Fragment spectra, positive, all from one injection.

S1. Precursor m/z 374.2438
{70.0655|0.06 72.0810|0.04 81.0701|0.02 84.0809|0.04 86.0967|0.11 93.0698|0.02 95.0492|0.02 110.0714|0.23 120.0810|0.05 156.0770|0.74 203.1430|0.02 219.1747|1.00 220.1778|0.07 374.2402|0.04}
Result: Likely formula C21H31N3O3 ([M+H]+, ion C21H32N3O3+). Likely class: Carboxylic acids and derivatives. (p = 0.97). Retention time: 3.4 min.
Peaks: 70.0655 C4H8N+; 72.0810 C4H10N+; 84.0809 C5H10N+; 86.0967 C5H12N+; 110.0714 C5H8N3+; 120.0810 C8H10N+; 156.0770 C6H10N3O2+; 219.1747 C15H23O+; 374.2402 C21H32N3O3+ precursor
Possible structures for C21H31N3O3 [M+H]+ (probability): CC(C)(C)c1cc(CNC(Cc2cnc[nH]2)C(=O)O)cc(C(C)(C)C)c1O (in silico), p=20%; not listed, p=80%

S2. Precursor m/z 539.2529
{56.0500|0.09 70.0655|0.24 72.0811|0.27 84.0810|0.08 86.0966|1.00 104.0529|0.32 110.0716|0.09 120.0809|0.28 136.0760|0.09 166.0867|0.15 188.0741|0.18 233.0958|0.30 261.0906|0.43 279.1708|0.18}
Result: Likely formula C25H38N4O7S ([M+H]+, ion C25H39N4O7S+). (p = 1.00). Retention time: 3.5 min.
Peaks: 56.0500 C3H6N+; 70.0655 C4H8N+; 72.0811 C4H10N+; 84.0810 C5H10N+; 86.0966 C5H12N+; 104.0529 C4H10NS+; 110.0716 C5H8N3+; 120.0809 C8H10N+; 136.0760 C8H10NO+; 166.0867 C9H12NO2+; 188.0741 C8H14NO2S+; 279.1708 C15H23N2O3+
Possible structures for C25H38N4O7S [M+H]+ (probability): CCC(C)C(NC(=O)C(CCC(=O)O)NC(=O)C(N)CCSC)C(=O)NC(Cc1ccccc1)C(=O)O (in silico), p=8%; CSCCC(N)C(=O)NC(CCC(=O)O)C(=O)NC(CC(C)C)C(=O)NC(Cc1ccccc1)C(=O)O (in silico), p=3%; not listed, p=89%

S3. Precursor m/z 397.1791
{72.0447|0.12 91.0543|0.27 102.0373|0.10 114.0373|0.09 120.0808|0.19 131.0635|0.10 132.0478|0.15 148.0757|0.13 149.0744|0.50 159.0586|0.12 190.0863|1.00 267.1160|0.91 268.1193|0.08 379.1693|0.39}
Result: Likely formula C19H28N2O5S ([M+H]+, ion C19H29N2O5S+). (p = 0.98). Retention time: 3.9 min.
Peaks: 72.0447 C3H6NO+; 91.0543 C7H7+; 102.0373 C4H8NS+; 114.0373 C5H8NS+; 120.0808 C8H10N+; 131.0635 C5H11N2S+; 132.0478 C5H10NOS+; 148.0757 C9H10NO+; 149.0744 C5H13N2OS+; 159.0586 C6H11N2OS+; 190.0863 C11H12NO2+; 267.1160 C13H19N2O2S+; 379.1693 C19H27N2O4S+ (loss of H2O)
Possible structures for C19H28N2O5S [M+H]+ (probability): CC(C)(CO)C(O)C(=O)NCCC(=O)NCCSC(=O)Cc1ccccc1 (in silico), p=24%; not listed, p=76%

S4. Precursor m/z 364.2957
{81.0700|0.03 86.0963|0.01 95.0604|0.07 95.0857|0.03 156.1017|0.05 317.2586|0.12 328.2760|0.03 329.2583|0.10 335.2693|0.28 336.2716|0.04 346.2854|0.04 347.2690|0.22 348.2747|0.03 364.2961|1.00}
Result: The ion is C21H38N3O2+. (p = 0.99). Retention time: 3.9 min.
Peaks: 81.0700 C6H9+; 86.0963 C5H12N+; 95.0604 C5H7N2+; 95.0857 C7H11+; 156.1017 C8H14NO2+; 317.2586 C20H33N2O+ (loss of CH5NO); 328.2760 C21H34N3+ (loss of 2 H2O); 329.2583 C21H33N2O+ (loss of H2O + NH3); 335.2693 C20H35N2O2+ (loss of CH3N); 346.2854 C21H36N3O+ (loss of H2O); 347.2690 C21H35N2O2+ (loss of NH3); 364.2961 C21H38N3O2+ precursor

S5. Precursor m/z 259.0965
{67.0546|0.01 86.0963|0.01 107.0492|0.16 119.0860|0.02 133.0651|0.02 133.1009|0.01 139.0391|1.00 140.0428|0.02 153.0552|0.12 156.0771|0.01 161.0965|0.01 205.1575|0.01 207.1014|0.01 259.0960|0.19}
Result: The ion is C15H15O4+. (p = 1.00). Retention time: 3.5 min.
Peaks: 107.0492 C7H7O+; 139.0391 C7H7O3+; 153.0552 C8H9O3+; 259.0960 C15H15O4+ precursor

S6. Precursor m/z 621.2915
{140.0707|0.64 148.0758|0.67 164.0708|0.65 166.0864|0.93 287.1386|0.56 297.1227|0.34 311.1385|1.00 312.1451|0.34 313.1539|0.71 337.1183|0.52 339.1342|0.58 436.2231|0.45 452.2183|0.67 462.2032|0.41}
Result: Likely formula C33H40N4O8 ([M+H]+, ion C33H41N4O8+). Likely class: Tetrapyrroles and derivatives. (p = 0.98). Retention time: 3.7 min.
Peaks: 140.0707 C7H10NO2+; 148.0758 C9H10NO+; 164.0708 C9H10NO2+; 166.0864 C9H12NO2+; 287.1386 C16H19N2O3+; 297.1227 C17H17N2O3+; 311.1385 C18H19N2O3+; 312.1451 C15H22NO6+; 313.1539 C18H21N2O3+; 337.1183 C19H17N2O4+; 339.1342 C19H19N2O4+; 436.2231 C25H30N3O4+; 452.2183 C25H30N3O5+; 462.2032 C26H28N3O5+

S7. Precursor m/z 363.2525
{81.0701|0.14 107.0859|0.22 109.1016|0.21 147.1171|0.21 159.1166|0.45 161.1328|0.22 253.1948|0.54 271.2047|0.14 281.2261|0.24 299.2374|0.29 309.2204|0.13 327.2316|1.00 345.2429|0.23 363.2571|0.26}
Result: Likely formula C22H34O4 ([M+H]+, ion C22H35O4+). (p = 0.82). Retention time: 4.1 min.
Peaks: 81.0701 C6H9+; 107.0859 C8H11+; 109.1016 C8H13+; 147.1171 C11H15+; 159.1166 C12H15+; 161.1328 C12H17+; 253.1948 C19H25+; 271.2047 C19H27O+ (loss of C3H8O3); 281.2261 C21H29+ (loss of CH6O4); 299.2374 C21H31O+ (loss of CH2O2 + H2O); 309.2204 C22H29O+ (loss of 3 H2O); 327.2316 C22H31O2+ (loss of 2 H2O); 345.2429 C22H33O3+ (loss of H2O); 363.2571 C22H35O4+ precursor
Possible structures (probability): Dinorhyocholic acid, CC(C(=O)O)C1CCC2C3C(O)C(O)C4CC(O)CCC4(C)C3CCC12C as [M+H-H2O]+, p=12%; CC1C(=O)OC2CC3C4CCC5CC(O)C(O)CC5(C)C4CCC3(C)C21 as [M+H]+, p=9%; CC(C(=O)O)C1CCC2C3CCC4CC(O)CCC4(C)C3C(=O)CC12C as [M+H]+, p=8%; Dinoravicholic acid, CC(C(=O)O)C1C(O)CC2C3C(O)CC4CC(O)CCC4(C)C3CCC21C as [M+H-H2O]+, p=7%; not listed, p=64%

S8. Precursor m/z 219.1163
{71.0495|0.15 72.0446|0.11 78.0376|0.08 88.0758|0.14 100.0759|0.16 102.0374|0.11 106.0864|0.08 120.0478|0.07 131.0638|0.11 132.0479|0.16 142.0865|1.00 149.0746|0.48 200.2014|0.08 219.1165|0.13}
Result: Likely formula C9H18N2O2S ([M+H]+, ion C9H19N2O2S+). (p = 0.97). Retention time: 3.4 min.
Peaks: 71.0495 C4H7O+; 72.0446 C3H6NO+; 78.0376 C2H8NS+; 88.0758 C4H10NO+; 100.0759 C5H10NO+; 102.0374 C4H8NS+; 106.0864 C4H12NO2+; 120.0478 C4H10NOS+ (loss of C5H9NO); 131.0638 C5H11N2S+ (loss of C4H8O2); 132.0479 C5H10NOS+ (loss of C4H9NO); 142.0865 C7H12NO2+ (loss of C2H7NS); 149.0746 C5H13N2OS+ (loss of C4H6O); 219.1165 C9H19N2O2S+ precursor
Possible structures for C9H18N2O2S [M+H]+ (probability): CC(C)C(=O)NCCC(=O)NCCS (in silico), p=16%; N-[3-oxo-3-(2-sulfanylethylamino)propyl]butanamide, CCCC(=O)NCCC(=O)NCCS, p=8%; not listed, p=76%

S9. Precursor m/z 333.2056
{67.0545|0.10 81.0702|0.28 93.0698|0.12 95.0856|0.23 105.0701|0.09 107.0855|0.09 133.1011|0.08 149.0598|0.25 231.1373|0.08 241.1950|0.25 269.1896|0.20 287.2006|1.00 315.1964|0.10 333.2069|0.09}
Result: Likely formula C20H28O4 ([M+H]+, ion C20H29O4+). (p = 0.91). Retention time: 4.1 min.
Peaks: 67.0545 C5H7+; 81.0702 C6H9+; 93.0698 C7H9+; 95.0856 C7H11+; 105.0701 C8H9+; 107.0855 C8H11+; 133.1011 C10H13+; 149.0598 C9H9O2+; 231.1373 C15H19O2+; 241.1950 C18H25+ (loss of C2H4O4); 269.1896 C19H25O+ (loss of CH2O2 + H2O); 287.2006 C19H27O2+ (loss of CH2O2); 315.1964 C20H27O3+ (loss of H2O); 333.2069 C20H29O4+ precursor
Possible structures for C20H28O4 [M+H]+ (probability): Gibberellin A12, C=C1CC23CC1CCC2C1(C)CCCC(C)(C(=O)O)C1C3C(=O)O, p=9%; CC1(C)CCCC2(C)C1CCC13C(=O)OC1CC(C(=O)O)=CCC23, p=4%; pinusolidic acid, C=C1CCC2C(C)(C(=O)O)CCCC2(C)C1CCC1=CCOC1=O, p=4%; not listed, p=83%

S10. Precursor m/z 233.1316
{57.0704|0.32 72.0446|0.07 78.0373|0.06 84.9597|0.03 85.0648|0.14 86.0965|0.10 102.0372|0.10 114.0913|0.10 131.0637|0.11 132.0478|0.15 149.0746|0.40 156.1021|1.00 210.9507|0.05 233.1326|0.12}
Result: Likely formula C10H20N2O2S ([M+H]+, ion C10H21N2O2S+). (p = 0.99). Retention time: 3.7 min.
Peaks: 57.0704 C4H9+; 72.0446 C3H6NO+; 78.0373 C2H8NS+; 85.0648 C5H9O+; 86.0965 C5H12N+; 102.0372 C4H8NS+; 114.0913 C6H12NO+; 131.0637 C5H11N2S+; 132.0478 C5H10NOS+; 149.0746 C5H13N2OS+ (loss of C5H8O); 156.1021 C8H14NO2+ (loss of C2H7NS); 233.1326 C10H21N2O2S+ precursor
Possible structures for C10H20N2O2S [M+H]+ (probability): CCC(C)C(=O)NCCC(=O)NCCS (in silico), p=15%; not listed, p=85%

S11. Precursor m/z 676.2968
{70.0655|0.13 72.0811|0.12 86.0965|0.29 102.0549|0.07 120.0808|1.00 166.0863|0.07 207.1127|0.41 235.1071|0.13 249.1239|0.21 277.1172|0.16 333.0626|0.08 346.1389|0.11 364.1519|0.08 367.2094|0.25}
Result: Likely formula C35H41N5O9 ([M+H]+, ion C35H42N5O9+). (p = 0.97). Retention time: 3.6 min.
Peaks: 70.0655 C4H8N+; 72.0811 C4H10N+; 86.0965 C5H12N+; 102.0549 C4H8NO2+; 120.0808 C8H10N+; 166.0863 C9H12NO2+; 207.1127 C11H15N2O2+; 235.1071 C12H15N2O3+; 249.1239 C13H17N2O3+; 333.0626 C17H9N4O4+; 346.1389 C17H20N3O5+; 367.2094 C15H31N2O8+
Possible structures for C35H41N5O9 [M+H]+ (probability): NC(Cc1ccccc1)C(=O)NC(CCC(=O)O)C(=O)NC(CO)C(=O)NC(Cc1ccccc1)C(=O)NC(Cc1ccccc1)C(=O)O (in silico), p=19%; NC(CO)C(=O)NC(Cc1ccccc1)C(=O)NC(CCC(=O)O)C(=O)NC(Cc1ccccc1)C(=O)NC(Cc1ccccc1)C(=O)O (in silico), p=3%; not listed, p=78%

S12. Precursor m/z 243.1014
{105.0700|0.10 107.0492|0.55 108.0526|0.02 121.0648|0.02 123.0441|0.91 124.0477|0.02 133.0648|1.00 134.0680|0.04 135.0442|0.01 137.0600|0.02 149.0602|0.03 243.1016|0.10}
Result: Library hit: Equol; C15H14O3; [M+H]+; Oc1ccc(C2COc3cc(O)ccc3C2)cc1. Retention time: 4.1 min.
Peaks: 105.0700 C8H9+; 107.0492 C7H7O+ hydroxybenzyl; 121.0648 C8H9O+; 123.0441 C7H7O2+; 133.0648 C9H9O+; 135.0442 C8H7O2+; 137.0600 C8H9O2+; 149.0602 C9H9O2+ (*C1COc2cc(O)ccc2C1); 243.1016 C15H15O3+ precursor

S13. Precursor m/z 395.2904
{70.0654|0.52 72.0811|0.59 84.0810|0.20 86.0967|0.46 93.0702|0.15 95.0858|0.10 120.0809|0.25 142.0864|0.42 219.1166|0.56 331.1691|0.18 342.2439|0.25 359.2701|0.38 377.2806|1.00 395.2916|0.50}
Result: Likely formula C22H38N2O4 ([M+H]+, ion C22H39N2O4+). (p = 0.89). Retention time: 3.4 min.
Peaks: 70.0654 C4H8N+; 72.0811 C4H10N+; 84.0810 C5H10N+; 86.0967 C5H12N+; 93.0702 C7H9+; 95.0858 C7H11+; 120.0809 C8H10N+; 142.0864 C7H12NO2+; 342.2439 C22H32NO2+ (loss of 2 H2O + NH3); 359.2701 C22H35N2O2+ (loss of 2 H2O); 377.2806 C22H37N2O3+ (loss of H2O); 395.2916 C22H39N2O4+ precursor

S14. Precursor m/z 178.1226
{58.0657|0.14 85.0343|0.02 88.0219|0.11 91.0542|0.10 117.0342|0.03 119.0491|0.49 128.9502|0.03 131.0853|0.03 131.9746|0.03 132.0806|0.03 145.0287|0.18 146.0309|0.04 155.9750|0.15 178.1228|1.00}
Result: The ion is C11H16NO+. (p = 1.00). Retention time: 4.0 min.
Peaks: 58.0657 C3H8N+; 91.0542 C7H7+ (loss of C4H9NO); 119.0491 C8H7O+ (loss of C3H9N); 131.0853 C10H11+ (loss of CH5NO); 132.0806 C9H10N+ (loss of C2H6O); 178.1228 C11H16NO+ precursor
Possible structures for C11H16NO [M]+ (probability): trimethyl(phenacyl)azanium, C[N+](C)(C)CC(=O)c1ccccc1, p=23%; (3-formylphenyl)methyl-trimethylazanium, C[N+](C)(C)Cc1cccc(C=O)c1, p=18%; (2-formylphenyl)methyl-trimethylazanium, C[N+](C)(C)Cc1ccccc1C=O, p=17%; (4-formylphenyl)methyl-trimethylazanium, C[N+](C)(C)Cc1ccc(C=O)cc1, p=4%; not listed, p=38%

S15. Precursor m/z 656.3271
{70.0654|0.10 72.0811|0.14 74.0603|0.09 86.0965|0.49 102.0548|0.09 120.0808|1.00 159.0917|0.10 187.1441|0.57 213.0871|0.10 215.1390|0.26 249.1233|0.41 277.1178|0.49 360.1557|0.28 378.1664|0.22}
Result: Likely formula C33H45N5O9 ([M+H]+, ion C33H46N5O9+). (p = 1.00). Retention time: 3.6 min.
Peaks: 70.0654 C4H8N+; 72.0811 C4H10N+; 74.0603 C3H8NO+; 86.0965 C5H12N+; 102.0548 C4H8NO2+; 120.0808 C8H10N+; 159.0917 C10H11N2+; 187.1441 C9H19N2O2+; 213.0871 C9H13N2O4+; 215.1390 C10H19N2O3+; 249.1233 C13H17N2O3+; 277.1178 C14H17N2O4+; 360.1557 C18H22N3O5+; 378.1664 C18H24N3O6+
Possible structures for C33H45N5O9 [M+H]+ (probability): CCC(C)C(NC(=O)C(NC(=O)C(CCC(=O)O)NC(=O)C(N)Cc1ccccc1)C(C)O)C(=O)NC(Cc1ccccc1)C(=O)O (in silico), p=7%; CC(C)CC(NC(=O)C(NC(=O)C(CCC(=O)O)NC(=O)C(N)Cc1ccccc1)C(C)O)C(=O)NC(Cc1ccccc1)C(=O)O (in silico), p=6%; not listed, p=87%

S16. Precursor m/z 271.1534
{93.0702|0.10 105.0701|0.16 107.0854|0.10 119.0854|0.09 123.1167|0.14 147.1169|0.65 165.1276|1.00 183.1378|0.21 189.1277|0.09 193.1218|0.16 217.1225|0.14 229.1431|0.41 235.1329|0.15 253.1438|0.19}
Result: The ion is C14H23O5+. (p = 1.00). Retention time: 3.7 min.
Peaks: 93.0702 C7H9+; 105.0701 C8H9+; 107.0854 C8H11+; 119.0854 C9H11+; 123.1167 C9H15+; 147.1169 C11H15+; 165.1276 C11H17O+; 183.1378 C11H19O2+ (loss of C3H4O3); 189.1277 C13H17O+ (loss of CH6O4); 193.1218 C12H17O2+ (loss of C2H6O3); 217.1225 C14H17O2+ (loss of 3 H2O); 229.1431 C12H21O4+ (loss of C2H2O); 235.1329 C14H19O3+ (loss of 2 H2O); 253.1438 C14H21O4+ (loss of H2O)

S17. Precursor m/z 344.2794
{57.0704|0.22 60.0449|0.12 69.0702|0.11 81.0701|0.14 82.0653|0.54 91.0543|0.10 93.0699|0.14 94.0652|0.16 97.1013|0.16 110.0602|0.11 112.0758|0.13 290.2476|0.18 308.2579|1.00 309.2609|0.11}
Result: The ion is C19H38NO4+. (p = 0.99). Retention time: 3.9 min.
Peaks: 57.0704 C4H9+; 60.0449 C2H6NO+; 69.0702 C5H9+; 81.0701 C6H9+; 82.0653 C5H8N+; 91.0543 C7H7+; 93.0699 C7H9+; 94.0652 C6H8N+; 97.1013 C7H13+; 110.0602 C6H8NO+; 112.0758 C6H10NO+; 290.2476 C19H32NO+ (loss of 3 H2O); 308.2579 C19H34NO2+ (loss of 2 H2O)

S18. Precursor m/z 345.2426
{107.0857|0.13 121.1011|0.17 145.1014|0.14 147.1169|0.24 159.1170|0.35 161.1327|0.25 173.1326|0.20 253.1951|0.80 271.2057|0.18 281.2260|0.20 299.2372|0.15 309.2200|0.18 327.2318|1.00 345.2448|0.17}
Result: The ion is C22H33O3+. (p = 1.00). Retention time: 4.1 min.
Peaks: 107.0857 C8H11+; 121.1011 C9H13+; 145.1014 C11H13+; 147.1169 C11H15+; 159.1170 C12H15+; 161.1327 C12H17+; 173.1326 C13H17+; 253.1951 C19H25+ (loss of C3H8O3); 271.2057 C19H27O+ (loss of C3H6O2); 281.2260 C21H29+ (loss of CH2O2 + H2O); 299.2372 C21H31O+ (loss of CH2O2); 309.2200 C22H29O+ (loss of 2 H2O); 327.2318 C22H31O2+ (loss of H2O); 345.2448 C22H33O3+ precursor

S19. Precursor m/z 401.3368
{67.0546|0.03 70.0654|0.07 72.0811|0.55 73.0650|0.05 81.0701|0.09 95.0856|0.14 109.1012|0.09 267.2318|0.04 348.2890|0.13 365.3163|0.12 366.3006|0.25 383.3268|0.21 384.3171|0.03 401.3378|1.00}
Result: Likely formula C22H44N2O4 ([M+H]+, ion C22H45N2O4+). (p = 0.96). Retention time: 4.2 min.
Peaks: 67.0546 C5H7+; 70.0654 C4H8N+; 72.0811 C4H10N+; 73.0650 C4H9O+; 81.0701 C6H9+; 95.0856 C7H11+; 109.1012 C8H13+; 267.2318 C17H31O2+; 348.2890 C22H38NO2+ (loss of 2 H2O + NH3); 365.3163 C22H41N2O2+ (loss of 2 H2O); 366.3006 C22H40NO3+ (loss of H2O + NH3); 383.3268 C22H43N2O3+ (loss of H2O); 401.3378 C22H45N2O4+ precursor

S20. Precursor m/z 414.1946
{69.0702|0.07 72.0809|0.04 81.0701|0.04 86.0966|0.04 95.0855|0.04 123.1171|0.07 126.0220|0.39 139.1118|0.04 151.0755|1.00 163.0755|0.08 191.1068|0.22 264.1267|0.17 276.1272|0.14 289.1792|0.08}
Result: Likely formula C20H31NO6S ([M+H]+, ion C20H32NO6S+). (p = 0.98). Retention time: 3.9 min.
Peaks: 69.0702 C5H9+; 86.0966 C5H12N+; 95.0855 C7H11+; 123.1171 C9H15+; 126.0220 C2H8NO3S+; 151.0755 C9H11O2+; 163.0755 C10H11O2+; 191.1068 C12H15O2+; 264.1267 C11H22NO4S+; 276.1272 C12H22NO4S+; 289.1792 C18H25O3+
Possible structures for C20H31NO6S [M+H]+ (probability): Cc1c(O)cc2c(c1C)OC(C)(CCCC(C)C(=O)NCCS(=O)(=O)O)CC2 (in silico), p=21%; not listed, p=79%

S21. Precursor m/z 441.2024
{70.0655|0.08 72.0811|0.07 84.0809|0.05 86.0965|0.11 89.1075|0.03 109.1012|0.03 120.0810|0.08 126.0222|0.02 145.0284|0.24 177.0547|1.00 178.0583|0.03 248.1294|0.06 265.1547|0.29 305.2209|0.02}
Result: Best structure, with high confidence: Diferuloyl putrescine, COc1cc(C=CC(=O)NCCCCNC(=O)C=Cc2ccc(O)c(OC)c2)ccc1O (C24H28N2O6, [M+H]+). Likely class: Cinnamic acids and derivatives. (p = 0.94). Retention time: 3.7 min.
Peaks: 70.0655 C4H8N+; 72.0811 C4H10N+; 84.0809 C5H10N+; 86.0965 C5H12N+; 120.0810 C8H10N+; 145.0284 C9H5O2+; 177.0547 C10H9O3+ feruloyl acylium; 248.1294 C14H18NO3+ (*CCCCNC(=O)C=Cc1ccc(O)c(OC)c1); 265.1547 C14H21N2O3+ (*NCCCCNC(=O)C=Cc1ccc(O)c(OC)c1)
Possible structures for C24H28N2O6 [M+H]+ (probability): Diferuloyl putrescine, COc1cc(C=CC(=O)NCCCCNC(=O)C=Cc2ccc(O)c(OC)c2)ccc1O, p=94%; not listed, p=6%

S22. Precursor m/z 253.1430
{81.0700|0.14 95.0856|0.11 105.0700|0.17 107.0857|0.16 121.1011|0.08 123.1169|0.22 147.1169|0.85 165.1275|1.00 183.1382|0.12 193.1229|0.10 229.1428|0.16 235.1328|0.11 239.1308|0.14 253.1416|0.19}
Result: The ion is C14H21O4+. (p = 0.99). Retention time: 3.7 min.
Peaks: 81.0700 C6H9+; 95.0856 C7H11+; 105.0700 C8H9+; 107.0857 C8H11+; 121.1011 C9H13+; 123.1169 C9H15+; 147.1169 C11H15+; 165.1275 C11H17O+ (loss of C3H4O3); 183.1382 C11H19O2+ (loss of C3H2O2); 193.1229 C12H17O2+ (loss of C2H4O2); 235.1328 C14H19O3+ (loss of H2O); 253.1416 C14H21O4+ precursor

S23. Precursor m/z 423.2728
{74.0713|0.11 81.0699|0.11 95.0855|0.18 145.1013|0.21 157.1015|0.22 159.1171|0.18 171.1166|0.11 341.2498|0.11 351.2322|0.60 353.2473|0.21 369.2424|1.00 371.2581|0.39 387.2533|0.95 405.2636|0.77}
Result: Likely formula C24H38O6 ([M+H]+, ion C24H39O6+). Likely class: Steroids and steroid derivatives. (p = 0.86). Retention time: 4.2 min.
Peaks: 81.0699 C6H9+; 95.0855 C7H11+; 145.1013 C11H13+; 157.1015 C12H13+; 159.1171 C12H15+; 171.1166 C13H15+; 351.2322 C24H31O2+ (loss of H8O4); 369.2424 C24H33O3+ (loss of 3 H2O); 387.2533 C24H35O4+ (loss of 2 H2O); 405.2636 C24H37O5+ (loss of H2O)
Possible structures for C24H38O6 [M+H]+ (probability): CC(CCC(=O)O)C1CCC2C3C(O)CC4CC(O)CCC4(C)C3C(=O)C(O)C12C, p=16%; CC(CCC(=O)O)C1CCC2C3C(=O)C(O)C4CC(O)CCC4(C)C3CC(O)C12C, p=13%; not listed, p=71%

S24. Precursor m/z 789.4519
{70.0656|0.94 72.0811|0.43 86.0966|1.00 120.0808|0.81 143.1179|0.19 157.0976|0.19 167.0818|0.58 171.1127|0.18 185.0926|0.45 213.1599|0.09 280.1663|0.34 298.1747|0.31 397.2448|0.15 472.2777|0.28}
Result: Likely formula C38H60N8O10 ([M+H]+, ion C38H61N8O10+). (p = 0.95). Retention time: 3.5 min.
Peaks: 70.0656 C4H8N+; 72.0811 C4H10N+; 86.0966 C5H12N+; 120.0808 C8H10N+; 143.1179 C7H15N2O+; 157.0976 C7H13N2O2+; 167.0818 C8H11N2O2+; 171.1127 C8H15N2O2+; 185.0926 C8H13N2O3+; 213.1599 C11H21N2O2+; 280.1663 C14H22N3O3+; 472.2777 C21H38N5O7+

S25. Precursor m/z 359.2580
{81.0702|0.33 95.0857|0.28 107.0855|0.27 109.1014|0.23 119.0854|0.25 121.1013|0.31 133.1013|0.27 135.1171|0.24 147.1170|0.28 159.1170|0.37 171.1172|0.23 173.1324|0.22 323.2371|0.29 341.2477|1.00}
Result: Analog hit: Deoxycholic acid | CC(CCC(=O)O)C1CCC2C3CCC4CC(O)CCC4(C)C3CC(O)C12C | [M+H-H2O]+ | delta -16.0313 | -CH4. That gives C23H35O3+. The link is tentative. Retention time: 4.1 min.
Peaks: 81.0702 C6H9+; 95.0857 C7H11+; 107.0855 C8H11+; 109.1014 C8H13+; 119.0854 C9H11+; 121.1013 C9H13+; 133.1013 C10H13+; 135.1171 C10H15+; 147.1170 C11H15+; 159.1170 C12H15+; 171.1172 C13H15+; 173.1324 C13H17+; 323.2371 C23H31O+ (loss of 2 H2O); 341.2477 C23H33O2+ (loss of H2O)

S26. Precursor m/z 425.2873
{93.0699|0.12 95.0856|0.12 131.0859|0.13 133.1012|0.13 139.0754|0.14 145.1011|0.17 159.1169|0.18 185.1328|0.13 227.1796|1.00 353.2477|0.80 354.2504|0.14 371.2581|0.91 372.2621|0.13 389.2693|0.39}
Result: Likely formula C24H40O6 ([M+H]+, ion C24H41O6+). Likely class: Steroids and steroid derivatives. (p = 0.96). Retention time: 4.1 min.
Peaks: 93.0699 C7H9+; 95.0856 C7H11+; 131.0859 C10H11+; 133.1012 C10H13+; 139.0754 C8H11O2+; 145.1011 C11H13+; 159.1169 C12H15+; 185.1328 C14H17+; 227.1796 C17H23+; 353.2477 C24H33O2+ (loss of H8O4); 371.2581 C24H35O3+ (loss of 3 H2O); 389.2693 C24H37O4+ (loss of 2 H2O)
Possible structures for C24H40O6 [M+H]+ (probability): CC(CCC(=O)O)C1CCC2C3C(O)C(O)C4CC(O)CCC4(C)C3CC(O)C12C, p=17%; CC(CCC(=O)O)C1(O)CCC2C3C(O)CC4CC(O)CCC4(C)C3CC(O)C21C, p=12%; CC(CCC(=O)O)C1C(O)CC2C3C(O)CC4CC(O)CCC4(C)C3CC(O)C21C, p=8%; 1beta-Hydroxycholic acid, CC(CCC(=O)O)C1CCC2C3C(O)CC4CC(O)CC(O)C4(C)C3CC(O)C12C, p=8%; not listed, p=55%

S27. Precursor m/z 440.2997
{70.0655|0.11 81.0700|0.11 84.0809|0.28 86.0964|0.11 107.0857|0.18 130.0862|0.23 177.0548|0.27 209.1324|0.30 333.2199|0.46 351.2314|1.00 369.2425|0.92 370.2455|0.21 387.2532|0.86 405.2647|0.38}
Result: The ion is C24H42NO6+. (p = 0.98). Retention time: 4.0 min.
Peaks: 81.0700 C6H9+; 107.0857 C8H11+; 177.0548 C10H9O3+; 209.1324 C16H17+; 351.2314 C24H31O2+ (loss of H11NO4); 369.2425 C24H33O3+ (loss of H9NO3); 387.2532 C24H35O4+ (loss of 2 H2O + NH3); 405.2647 C24H37O5+ (loss of H2O + NH3)

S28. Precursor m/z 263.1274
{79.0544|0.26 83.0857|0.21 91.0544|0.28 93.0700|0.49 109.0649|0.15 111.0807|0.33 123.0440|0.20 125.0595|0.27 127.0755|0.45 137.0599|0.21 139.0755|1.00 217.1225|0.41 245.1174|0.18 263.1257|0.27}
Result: The ion is C15H19O4+. (p = 1.00). Retention time: 3.4 min.
Peaks: 79.0544 C6H7+; 83.0857 C6H11+; 91.0544 C7H7+; 93.0700 C7H9+; 109.0649 C7H9O+; 111.0807 C7H11O+; 123.0440 C7H7O2+; 125.0595 C7H9O2+; 127.0755 C7H11O2+; 137.0599 C8H9O2+; 139.0755 C8H11O2+; 217.1225 C14H17O2+ (loss of CH2O2); 245.1174 C15H17O3+ (loss of H2O); 263.1257 C15H19O4+ precursor

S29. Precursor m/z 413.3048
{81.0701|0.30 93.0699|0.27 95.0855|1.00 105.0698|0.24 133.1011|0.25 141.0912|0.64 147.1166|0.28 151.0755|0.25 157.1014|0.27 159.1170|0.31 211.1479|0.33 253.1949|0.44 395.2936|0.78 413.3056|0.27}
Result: The ion is C27H41O3+. (p = 1.00). Retention time: 4.1 min.
Peaks: 81.0701 C6H9+; 93.0699 C7H9+; 95.0855 C7H11+; 105.0698 C8H9+; 133.1011 C10H13+; 141.0912 C8H13O2+; 147.1166 C11H15+; 151.0755 C9H11O2+; 157.1014 C12H13+; 159.1170 C12H15+; 211.1479 C16H19+; 253.1949 C19H25+; 395.2936 C27H39O2+ (loss of H2O); 413.3056 C27H41O3+ precursor

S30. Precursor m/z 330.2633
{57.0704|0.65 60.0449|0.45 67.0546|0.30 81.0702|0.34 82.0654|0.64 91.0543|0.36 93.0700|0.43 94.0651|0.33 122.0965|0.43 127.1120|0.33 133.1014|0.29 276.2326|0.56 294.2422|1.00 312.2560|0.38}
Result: Likely formula C18H35NO4 ([M+H]+, ion C18H36NO4+). (p = 0.96). Retention time: 3.8 min.
Peaks: 57.0704 C4H9+; 60.0449 C2H6NO+; 67.0546 C5H7+; 81.0702 C6H9+; 82.0654 C5H8N+; 91.0543 C7H7+; 93.0700 C7H9+; 94.0651 C6H8N+; 122.0965 C8H12N+; 127.1120 C8H15O+; 133.1014 C10H13+; 276.2326 C18H30NO+ (loss of 3 H2O); 294.2422 C18H32NO2+ (loss of 2 H2O)

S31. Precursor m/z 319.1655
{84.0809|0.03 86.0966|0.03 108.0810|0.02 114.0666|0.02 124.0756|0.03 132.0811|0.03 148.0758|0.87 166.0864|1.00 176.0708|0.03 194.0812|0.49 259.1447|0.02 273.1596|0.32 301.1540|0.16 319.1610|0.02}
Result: Likely formula C17H22N2O4 ([M+H]+, ion C17H23N2O4+). (p = 0.94). Retention time: 3.5 min.
Peaks: 148.0758 C9H10NO+; 166.0864 C9H12NO2+; 194.0812 C10H12NO3+; 273.1596 C16H21N2O2+ (loss of CH2O2); 301.1540 C17H21N2O3+ (loss of H2O)

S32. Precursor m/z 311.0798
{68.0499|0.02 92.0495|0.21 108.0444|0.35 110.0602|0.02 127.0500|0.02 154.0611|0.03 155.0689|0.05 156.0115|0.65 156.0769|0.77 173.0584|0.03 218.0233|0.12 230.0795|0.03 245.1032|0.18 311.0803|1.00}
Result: Sulfadimethoxine, C12H14N4O4S, [M+H]+, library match (level 2). SMILES COc1cc(NS(=O)(=O)c2ccc(N)cc2)nc(OC)n1 Could also be Sulfadoxine (COc1ncnc(NS(=O)(=O)c2ccc(N)cc2)c1OC). Retention time: 3.6 min.
Peaks: 92.0495 C6H6N+; 108.0444 C6H6NO+; 110.0602 C6H8NO+; 127.0500 C5H7N2O2+; 154.0611 C6H8N3O2+; 156.0115 C6H6NO2S+; 156.0769 C6H10N3O2+; 218.0233 C6H8N3O4S+ (loss of C6H7N); 245.1032 C12H13N4O2+ (loss of H2O2S); 311.0803 C12H15N4O4S+ precursor

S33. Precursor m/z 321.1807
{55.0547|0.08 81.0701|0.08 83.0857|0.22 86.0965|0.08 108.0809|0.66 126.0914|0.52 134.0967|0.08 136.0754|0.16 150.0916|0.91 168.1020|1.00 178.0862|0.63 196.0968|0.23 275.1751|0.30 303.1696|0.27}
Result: Likely formula C17H24N2O4 ([M+H]+, ion C17H25N2O4+). (p = 0.90). Retention time: 3.7 min.
Peaks: 55.0547 C4H7+; 81.0701 C6H9+; 83.0857 C6H11+; 86.0965 C5H12N+; 108.0809 C7H10N+; 126.0914 C7H12NO+; 134.0967 C9H12N+; 136.0754 C8H10NO+; 150.0916 C9H12NO+; 168.1020 C9H14NO2+; 178.0862 C10H12NO2+; 196.0968 C10H14NO3+; 275.1751 C16H23N2O2+ (loss of CH2O2); 303.1696 C17H23N2O3+ (loss of H2O)
